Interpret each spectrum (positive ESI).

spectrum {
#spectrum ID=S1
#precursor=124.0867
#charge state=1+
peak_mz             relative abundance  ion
124.0875            1000                C6H10N3+ (precursor)
42.0347             625                 C2H4N+
83.0604             610                 C4H7N2+
66.0339             58                  C4H4N+
107.0609            42                  C6H7N2+
96.0438             36
67.0554             35
80.0499             33                  C5H6N+
62.0224             23
42.0588             19
43.0197             18
106.0652            17
}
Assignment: Composition C6H10N3+; not identified further. It comes off at 109.0 min.

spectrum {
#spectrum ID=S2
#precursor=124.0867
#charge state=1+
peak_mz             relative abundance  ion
124.0866            1000                C6H10N3+ (precursor)
42.0341             672                 C2H4N+
83.0604             623                 C4H7N2+
51.0238             46                  C4H3+
107.0584            18
66.0346             17
}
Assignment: Composition C6H10N3+; not identified further. It comes off at 109.1 min.

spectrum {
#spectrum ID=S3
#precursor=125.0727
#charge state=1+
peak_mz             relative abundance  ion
84.0445             1000                C4H6NO+
42.0340             798                 C2H4N+
43.0291             200
125.0706            137                 C6H9N2O+ (precursor)
83.0597             135                 C4H7N2+
107.0595            97                  C6H7N2+
108.0602            84
67.0291             82                  C3H3N2+
110.0840            78
43.0177             70                  C2H3O+
110.0321            59
81.0526             44
}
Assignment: Composition C6H9N2O+; not identified further. It comes off at 109.3 min.

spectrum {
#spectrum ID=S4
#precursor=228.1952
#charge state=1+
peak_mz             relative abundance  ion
95.0848             1000                C7H11+
67.0536             859                 C5H7+
55.0555             656
109.1010            379                 C8H13+
133.1014            346                 C10H13+
45.0343             337                 C2H5O+
91.0538             289                 C7H7+
83.0850             284                 C6H11+
175.1487            222                 C13H19+
54.0419             210
71.0853             207                 C5H11+
79.0527             164
81.0692             147                 C6H9+
57.0717             137
93.0678             128
123.0806            109                 C8H11O+
85.0624             108
123.1127            96
}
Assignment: Composition C13H26NO2+; not identified further. It comes off at 109.3 min.

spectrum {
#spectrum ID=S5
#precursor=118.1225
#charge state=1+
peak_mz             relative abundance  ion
44.0499             1000                C2H6N+
72.0808             784                 C4H10N+
59.0732             722
100.1117            596                 C6H14N+
58.0652             550                 C3H8N+
118.1229            499                 C6H16NO+ (precursor)
74.0968             392                 C4H12N+
45.0341             374                 C2H5O+
70.0643             76                  C4H8N+
46.0650             56                  C2H8N+
90.0921             35
67.9319             34
74.0598             23
}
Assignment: Putatively N,N-Diethylethanolamine (C6H15NO, [M+H]+): CCN(CC)CCO. Belongs to Organic nitrogen compounds > Organonitrogen compounds. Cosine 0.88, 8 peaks. It comes off at 109.4 min.

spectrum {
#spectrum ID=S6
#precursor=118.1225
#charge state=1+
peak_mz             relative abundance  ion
44.0499             1000                C2H6N+
59.0732             571
72.0807             491                 C4H10N+
45.0343             313                 C2H5O+
58.0655             309                 C3H8N+
100.1126            251                 C6H14N+
74.0968             246                 C4H12N+
118.1221            197                 C6H16NO+ (precursor)
46.0653             122                 C2H8N+
56.0503             61                  C3H6N+
70.0655             21                  C4H8N+
99.9389             21
}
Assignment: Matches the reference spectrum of N,N-Diethylethanolamine. Formula C6H15NO, ion [M+H]+, structure CCN(CC)CCO. Class: Organic nitrogen compounds / Organonitrogen compounds. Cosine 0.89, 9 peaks. It comes off at 109.4 min.

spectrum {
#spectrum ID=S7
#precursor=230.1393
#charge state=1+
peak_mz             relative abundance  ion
230.1394            1000                C12H16N5+ (precursor)
124.0872            313                 C6H10N3+
189.1140            184                 C10H13N4+
148.0854            145
82.0641             141                 C5H8N+
42.0344             114                 C2H4N+
107.0601            113                 C6H7N2+
71.0859             92                  C5H11+
149.0796            81
70.0730             71
81.0692             52                  C6H9+
213.0650            39
212.2382            33
57.0687             27                  C4H9+
66.0335             26                  C4H4N+
85.1007             21                  C6H13+
72.0436             16
43.0536             15                  C3H7+
}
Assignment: Composition C12H16N5+; not identified further. Class: Diazines. It comes off at 109.4 min.

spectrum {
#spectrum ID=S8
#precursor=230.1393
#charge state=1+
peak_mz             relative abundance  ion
230.1393            1000                C12H16N5+ (precursor)
124.0862            151                 C6H10N3+
148.0862            150                 C8H10N3+
82.0643             121                 C5H8N+
107.0614            101
43.0544             93                  C3H7+
42.0341             72                  C2H4N+
44.0489             68                  C2H6N+
149.0795            57
98.0593             44
172.0861            43                  C10H10N3+
212.2373            41
58.0642             30                  C3H8N+
98.0944             28
83.0600             24                  C4H7N2+
90.0531             22
62.0577             22
213.1098            21
}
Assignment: Composition C12H16N5+; not identified further. Class: Diazines. It comes off at 109.5 min.

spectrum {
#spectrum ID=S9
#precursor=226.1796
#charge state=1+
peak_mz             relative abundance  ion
81.0697             1000                C6H9+
83.0856             609                 C6H11+
121.1019            373                 C9H13+
93.0692             197                 C7H9+
86.0605             177                 C4H8NO+
131.0836            158
95.0852             152                 C7H11+
180.1746            140                 C12H22N+
55.0540             133                 C4H7+
41.0383             129                 C3H5+
121.0640            101                 C8H9O+
97.0998             97
163.1488            97                  C12H19+
57.0693             90                  C4H9+
135.1129            87
79.0559             80
166.1284            76
91.0523             76
}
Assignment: C13H24NO2+; most likely C13H23NO2 as [M+H]+. No structure assigned. It comes off at 109.5 min.

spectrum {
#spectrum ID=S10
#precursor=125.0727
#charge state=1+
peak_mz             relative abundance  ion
84.0448             1000                C4H6NO+
42.0343             862                 C2H4N+
125.0709            137                 C6H9N2O+ (precursor)
43.0182             126                 C2H3O+
80.0487             104                 C5H6N+
83.0599             95                  C4H7N2+
66.0347             84                  C4H4N+
55.0526             68
84.0802             66
107.0591            54
69.0464             45
110.0866            43
44.0130             30
41.0389             29
}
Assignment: Composition C6H9N2O+; not identified further. It comes off at 109.5 min.

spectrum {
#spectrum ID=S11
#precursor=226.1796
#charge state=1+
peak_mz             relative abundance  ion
81.0702             1000                C6H9+
93.0695             948                 C7H9+
69.0688             697                 C5H9+
131.0835            690
79.0540             638                 C6H7+
95.0858             445                 C7H11+
43.0177             387                 C2H3O+
67.0545             322                 C5H7+
71.0863             285                 C5H11+
107.0846            247                 C8H11+
72.0445             244                 C3H6NO+
57.0704             213                 C4H9+
99.0784             207
97.1002             202                 C7H13+
91.0540             192                 C7H7+
97.0611             160
106.0520            152
119.0825            133
}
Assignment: Composition C13H24NO2+; not identified further. It comes off at 109.5 min.

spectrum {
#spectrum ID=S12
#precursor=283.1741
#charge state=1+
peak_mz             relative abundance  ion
45.0343             1000                C2H5O+
89.0597             368                 C4H9O2+
133.0858            256                 C6H13O3+
265.1405            60
193.0821            39
238.0247            30
247.1681            28
199.1102            28
67.0532             26
45.0574             23
177.0831            23
121.0983            22
}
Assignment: Hexaethylene glycol, OCCOCCOCCOCCOCCOCCO or a close isomer (C12H26O7, [M+H]+). Class: Organooxygen compounds. It comes off at 109.5 min.
Structure candidates for C12H26O7 [M+H]+, most likely first: Hexaethylene glycol, OCCOCCOCCOCCOCCOCCO: 0.47; something else: 0.53

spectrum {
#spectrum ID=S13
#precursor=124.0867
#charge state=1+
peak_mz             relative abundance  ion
124.0861            1000                C6H10N3+ (precursor)
42.0343             860                 C2H4N+
83.0601             673                 C4H7N2+
66.0331             63                  C4H4N+
107.0594            45                  C6H7N2+
96.0890             35
42.0579             22
}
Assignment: Composition C6H10N3+; not identified further. It comes off at 109.6 min.

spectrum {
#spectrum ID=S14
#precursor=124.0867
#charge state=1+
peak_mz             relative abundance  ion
124.0864            1000                C6H10N3+ (precursor)
42.0341             696                 C2H4N+
83.0603             691                 C4H7N2+
107.0597            72                  C6H7N2+
66.0332             58                  C4H4N+
96.0430             33
82.0707             32
43.0308             32
81.0697             19
79.0525             17
}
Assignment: Composition C6H10N3+; not identified further. It comes off at 109.6 min.

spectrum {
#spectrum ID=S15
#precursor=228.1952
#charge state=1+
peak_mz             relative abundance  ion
81.0700             1000                C6H9+
95.0852             755                 C7H11+
69.0703             645                 C5H9+
67.0539             474                 C5H7+
109.1012            440                 C8H13+
79.0549             372                 C6H7+
83.0861             318                 C6H11+
43.0543             275                 C3H7+
71.0485             275                 C4H7O+
111.0788            262
133.1012            188                 C10H13+
126.1290            179
93.0692             145                 C7H9+
97.1009             143                 C7H13+
84.0782             142
91.0535             138                 C7H7+
57.0716             110
55.0535             106                 C4H7+
}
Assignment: Composition C13H26NO2+; not identified further. Class: Fatty Acyls. It comes off at 109.8 min.

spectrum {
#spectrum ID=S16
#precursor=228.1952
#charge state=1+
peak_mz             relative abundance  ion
95.0864             1000                C7H11+
55.0543             926                 C4H7+
69.0709             742
81.0702             573                 C6H9+
67.0536             547                 C5H7+
111.0808            361                 C7H11O+
97.0666             290
133.0979            283
119.0831            278
200.1033            223
109.1006            201                 C8H13+
57.0694             187                 C4H9+
79.0545             178                 C6H7+
99.0777             178
46.0647             171                 C2H8N+
149.1275            167
135.1135            114
182.1187            112
}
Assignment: Composition C13H26NO2+; not identified further. It comes off at 109.8 min.
Structure candidates for C13H25NO2 [M+H]+, most likely first: 13-aminotridec-8-enoic acid, NCCCCC=CCCCCCCC(=O)O: 0.18; something else: 0.82

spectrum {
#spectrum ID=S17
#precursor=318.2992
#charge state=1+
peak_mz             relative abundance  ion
318.2974            1000                C18H40NO3+ (precursor)
270.2778            570                 C17H36NO+
57.0699             468                 C4H9+
56.0501             446                 C3H6N+
74.0595             361                 C3H8NO+
81.0692             181                 C6H9+
172.0842            141
277.1517            117
217.1054            91
118.0860            74                  C5H12NO2+
262.2224            72
300.1006            59
255.1367            46
88.0761             45                  C4H10NO+
122.0764            25
}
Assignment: Composition C18H40NO3+; not identified further. It comes off at 109.8 min.

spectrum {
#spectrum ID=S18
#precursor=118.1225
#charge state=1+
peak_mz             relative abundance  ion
44.0500             1000                C2H6N+
72.0811             864                 C4H10N+
100.1124            598                 C6H14N+
59.0732             518
58.0656             437                 C3H8N+
45.0341             363                 C2H5O+
74.0967             338                 C4H12N+
118.1219            224                 C6H16NO+ (precursor)
46.0655             206                 C2H8N+
86.0964             107
90.0444             22
103.0543            21
}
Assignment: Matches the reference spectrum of N,N-Diethylethanolamine. Formula C6H15NO, ion [M+H]+, structure CCN(CC)CCO. Belongs to Organic nitrogen compounds > Organonitrogen compounds. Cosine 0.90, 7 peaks. It comes off at 109.9 min.

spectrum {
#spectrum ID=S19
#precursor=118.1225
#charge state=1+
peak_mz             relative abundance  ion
44.0502             1000                C2H6N+
72.0811             738                 C4H10N+
45.0344             683                 C2H5O+
58.0655             578                 C3H8N+
100.1119            451                 C6H14N+
59.0734             218
118.1227            195                 C6H16NO+ (precursor)
74.0966             151                 C4H12N+
46.0658             59                  C2H8N+
42.0344             43
98.0948             26
}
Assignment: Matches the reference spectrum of N,N-Diethylethanolamine. Formula C6H15NO, ion [M+H]+, structure CCN(CC)CCO. Belongs to Organic nitrogen compounds > Organonitrogen compounds. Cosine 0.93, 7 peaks. It comes off at 110.0 min.

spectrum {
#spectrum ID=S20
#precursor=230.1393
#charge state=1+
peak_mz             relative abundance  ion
230.1394            1000                C12H16N5+ (precursor)
124.0869            236                 C6H10N3+
148.0867            136                 C8H10N3+
82.0640             132                 C5H8N+
57.0697             100                 C4H9+
149.0818            82                  C7H9N4+
42.0340             67                  C2H4N+
189.1097            53
83.0854             39                  C6H11+
44.0489             36                  C2H6N+
107.0595            36                  C6H7N2+
58.0656             35                  C3H8N+
66.0341             27                  C4H4N+
43.0543             26                  C3H7+
122.0802            23
57.0335             19
83.0618             17
184.1683            16
}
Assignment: Composition C12H16N5+; not identified further. Class: Diazines. It comes off at 110.0 min.

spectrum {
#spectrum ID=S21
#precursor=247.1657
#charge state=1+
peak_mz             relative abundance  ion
124.0878            1000                C6H10N3+
42.0339             449                 C2H4N+
148.0873            387                 C8H10N3+
229.2368            202
43.0174             187
45.0144             110
145.0860            103
107.0901            93
43.0553             84
59.0611             80                  C2H7N2+
66.0329             65                  C4H4N+
103.0913            55
136.0608            40
88.0741             33
206.1329            24
69.0508             21
}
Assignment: Composition C12H19N6+; not identified further. It comes off at 110.0 min.

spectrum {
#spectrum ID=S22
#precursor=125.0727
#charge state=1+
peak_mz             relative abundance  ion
42.0345             1000                C2H4N+
84.0450             729                 C4H6NO+
125.0702            328                 C6H9N2O+ (precursor)
83.0605             243                 C4H7N2+
43.0375             187
66.0335             131                 C4H4N+
107.0602            104                 C6H7N2+
79.0553             97
108.0639            85
83.0476             74
68.0114             73
81.0439             73                  C4H5N2+
67.0288             61                  C3H3N2+
43.0184             56                  C2H3O+
109.0765            44
42.0601             20
}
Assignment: Composition C6H9N2O+; not identified further. It comes off at 110.0 min.

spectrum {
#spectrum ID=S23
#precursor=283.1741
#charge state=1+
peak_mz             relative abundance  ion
45.0341             1000                C2H5O+
89.0597             583                 C4H9O2+
133.0867            124                 C6H13O3+
177.0882            45
57.0684             42
83.0853             36
97.1020             34
238.1818            27
}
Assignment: Hexaethylene glycol, OCCOCCOCCOCCOCCOCCO or a close isomer (C12H26O7, [M+H]+). Class: Organooxygen compounds. It comes off at 110.1 min.
Structure candidates for C12H26O7 [M+H]+, most likely first: Hexaethylene glycol, OCCOCCOCCOCCOCCOCCO: 0.48; something else: 0.52

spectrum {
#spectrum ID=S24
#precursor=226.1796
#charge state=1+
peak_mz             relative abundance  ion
107.0856            1000                C8H11+
55.0545             870                 C4H7+
83.0853             843                 C6H11+
67.0537             465                 C5H7+
81.0698             439                 C6H9+
96.0864             391
121.1012            384                 C9H13+
119.0852            359                 C9H11+
97.1000             329                 C7H13+
84.0864             310
109.0993            307
95.0860             297                 C7H11+
135.0779            290
85.1022             290
180.1767            287
128.1048            283
43.0549             271                 C3H7+
79.0546             264                 C6H7+
}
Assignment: Composition C13H24NO2+; not identified further. It comes off at 110.1 min.

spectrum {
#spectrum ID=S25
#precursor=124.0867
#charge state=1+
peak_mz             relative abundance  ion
124.0868            1000                C6H10N3+ (precursor)
42.0344             991                 C2H4N+
83.0605             747                 C4H7N2+
66.0344             114                 C4H4N+
107.0602            106                 C6H7N2+
96.0791             50
43.0179             28
}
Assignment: Composition C6H10N3+; not identified further. It comes off at 110.1 min.

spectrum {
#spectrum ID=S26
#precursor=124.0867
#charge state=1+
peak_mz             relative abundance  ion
124.0862            1000                C6H10N3+ (precursor)
42.0342             975                 C2H4N+
83.0605             741                 C4H7N2+
107.0591            146                 C6H7N2+
67.0548             48                  C5H7+
106.0633            34
43.0291             31
59.0598             22
}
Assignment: Composition C6H10N3+; not identified further. It comes off at 110.2 min.

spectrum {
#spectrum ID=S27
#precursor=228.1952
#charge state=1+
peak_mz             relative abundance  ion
95.0852             1000                C7H11+
55.0544             344                 C4H7+
67.0531             328                 C5H7+
81.0699             250                 C6H9+
109.1014            180                 C8H13+
41.0393             179                 C3H5+
58.0732             175
70.0655             150                 C4H8N+
83.0832             139
97.0644             106                 C6H9O+
107.0841            82
57.0690             82                  C4H9+
86.0689             70
44.0216             64
85.0676             62
137.9401            55
69.0710             55
88.0751             44                  C4H10NO+
}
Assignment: Composition C13H26NO2+; not identified further. It comes off at 110.4 min.

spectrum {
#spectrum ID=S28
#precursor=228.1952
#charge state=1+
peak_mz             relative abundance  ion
95.0855             1000                C7H11+
67.0542             995                 C5H7+
83.0860             366                 C6H11+
55.0542             352                 C4H7+
43.0176             330                 C2H3O+
65.0378             234                 C5H5+
109.1015            227                 C8H13+
44.0513             209
175.1433            199
139.0764            182
71.0499             177                 C4H7O+
81.0692             141                 C6H9+
93.0689             139                 C7H9+
133.1038            123
97.1018             121                 C7H13+
97.0663             107
69.0711             91
186.1286            68
}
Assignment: Composition C13H26NO2+; not identified further. It comes off at 110.4 min.

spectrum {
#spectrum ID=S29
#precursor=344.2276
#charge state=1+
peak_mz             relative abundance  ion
89.0599             1000                C4H9O2+
133.0855            278                 C6H13O3+
45.0453             161
45.0338             129                 C2H5O+
252.1833            78
111.0800            76                  C7H11O+
177.1083            72
87.0435             56                  C4H7O2+
88.0760             55
59.0505             55
134.0880            43
281.1305            31
72.0429             28
89.9348             27
100.1094            22
210.1824            21
}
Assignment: [M+NH4]+ of C14H30O8: heptaethylene glycol, OCCOCCOCCOCCOCCOCCOCCO. Class: Organooxygen compounds. It comes off at 110.4 min.
Structure candidates for C14H30O8 [M+NH4]+, most likely first: heptaethylene glycol, OCCOCCOCCOCCOCCOCCOCCO: 0.94; something else: 0.06

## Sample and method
Organism or sample type: Homo sapiens
Mass spectrometer: 6545 Q-TOF LC/MS
Dose: 2 uL injection
Project: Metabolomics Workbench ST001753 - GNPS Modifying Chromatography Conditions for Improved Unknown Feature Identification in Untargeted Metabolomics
